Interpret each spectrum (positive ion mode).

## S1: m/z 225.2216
[207.138] 68 / [189.164] 19 / [165.127] 19 / [155.975] 24 / [149.096] 35 / [147.117] 17 / [137.096] 19 / [133.101] 17 / [123.117] 30 [C9H15+] / [123.080] 33 / [121.102] 18 [C9H13+] / [119.086] 19 / [113.964] 20 / [111.080] 28 [C7H11O+] / [109.101] 49 [C8H13+] / [109.065] 19 / [107.086] 32 [C8H11+] / [105.070] 17 / [105.034] 54 / [99.081] 84 [C6H11O+] / [99.044] 39 / [97.101] 22 [C7H13+] / [95.086] 77 [C7H11+] / [95.049] 17 / [93.070] 71 [C7H9+] / [91.054] 21 / [85.065] 18 [C5H9O+] / [85.029] 36 / [83.086] 38 [C6H11+] / [81.070] 58 [C6H9+] / [71.086] 100 [C5H11+] / [71.049] 31 [C4H7O+] / [69.070] 45 [C5H9+] / [67.055] 23 [C5H7+] / [57.070] 34 [C4H9+] / [55.055] 19 [C4H7+]
Identity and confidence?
Likely formula C15H28O ([M+H]+, ion C15H29O+). It comes off at 4.1 min.

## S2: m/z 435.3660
[417.337] 13 / [395.251] 5 / [362.984] 3 / [333.300] 13 [C19H41O4+] / [294.080] 4 / [239.150] 8 [C10H23O6+] / [215.996] 3 / [195.123] 16 [C8H19O5+] / [189.814] 3 / [177.112] 5 / [162.998] 11 / [155.011] 4 / [151.097] 19 [C6H15O4+] / [135.117] 4 [C10H15+] / [133.086] 38 / [131.071] 6 [C6H11O3+] / [121.101] 5 [C9H13+] / [117.091] 3 / [109.101] 6 [C8H13+] / [107.085] 3 / [97.101] 4 [C7H13+] / [97.065] 4 / [95.085] 12 [C7H11+] / [93.070] 4 / [90.977] 5 / [89.060] 70 / [87.044] 100 [C4H7O2+] / [85.101] 32 [C6H13+] / [83.086] 6 [C6H11+] / [81.070] 6 [C6H9+] / [71.086] 45 [C5H11+] / [69.070] 5 [C5H9+] / [67.055] 8 [C5H7+] / [59.050] 17 [C3H7O+] / [57.070] 33 [C4H9+] / [57.034] 4
What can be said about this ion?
Likely formula C24H50O6 ([M+H]+, ion C24H51O6+). It comes off at 5.0 min.
Ranked candidates for C24H50O6 [M+H]+: CCCCCCCCCCCCCCOCCOCCOCCOCCOCCO 53%; not listed 47%

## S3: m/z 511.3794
[451.357] 22 [C31H47O2+] / [391.337] 23 [C29H43+] / [311.294] 21 / [217.195] 20 [C16H25+] / [215.180] 24 [C16H23+] / [203.180] 84 [C15H23+] / [201.164] 73 [C15H21+] / [189.164] 53 [C14H21+] / [187.149] 65 [C14H19+] / [177.164] 11 [C13H21+] / [175.148] 100 [C13H19+] / [173.133] 32 [C13H17+] / [161.133] 43 [C12H17+] / [159.117] 20 [C12H15+] / [147.117] 56 [C11H15+] / [145.102] 23 [C11H13+] / [135.117] 24 [C10H15+] / [133.101] 57 [C10H13+] / [133.086] 44 / [123.117] 23 [C9H15+] / [121.101] 39 [C9H13+] / [119.086] 44 [C9H11+] / [109.101] 58 [C8H13+] / [107.086] 38 [C8H11+] / [105.070] 27 [C8H9+] / [95.086] 70 [C7H11+] / [93.070] 31 [C7H9+] / [89.060] 65 / [85.101] 21 / [83.086] 21 [C6H11+] / [81.070] 32 [C6H9+] / [73.029] 18 / [71.086] 31 / [69.070] 18 [C5H9+] / [59.050] 22 / [57.070] 46
What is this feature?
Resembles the [M+H-H2O]+ spectrum of 3-O-acetyl-11-hydroxy-beta-boswellic acid (CC(=O)OC1CCC2(C)C(CCC3(C)C2C(O)C=C2C4C(C)C(C)CCC4(C)CCC23C)C1(C)C(=O)O, m/z 497.3625); the precursor differs by +CH2. That gives C33H51O4+. The scaffold is a hypothesis. It comes off at 5.4 min.

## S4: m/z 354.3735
[354.373] 100 [C23H48NO+ (precursor)] / [284.295] 14 [C18H38NO+] / [81.070] 3 [C6H9+] / [59.903] 2 / [59.050] 3 [C3H7O+] / [57.070] 4 [C4H9+] / [53.935] 2
Annotation?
The ion is C23H48NO+. It comes off at 5.8 min.
Ranked candidates for C23H47NO [M+H]+: N-pentan-3-yloctadecanamide, CCCCCCCCCCCCCCCCCC(=O)NC(CC)CC 11%; not listed 89%

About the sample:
Organism: Homo sapiens
Mass spectrometer: Q Exactive
Study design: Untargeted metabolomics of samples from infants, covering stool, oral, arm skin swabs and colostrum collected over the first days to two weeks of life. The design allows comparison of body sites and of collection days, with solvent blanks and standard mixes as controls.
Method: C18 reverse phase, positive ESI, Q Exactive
Time: day 5
Extract: ethanol-water (9:1)
Material: oral cavity swab
Repository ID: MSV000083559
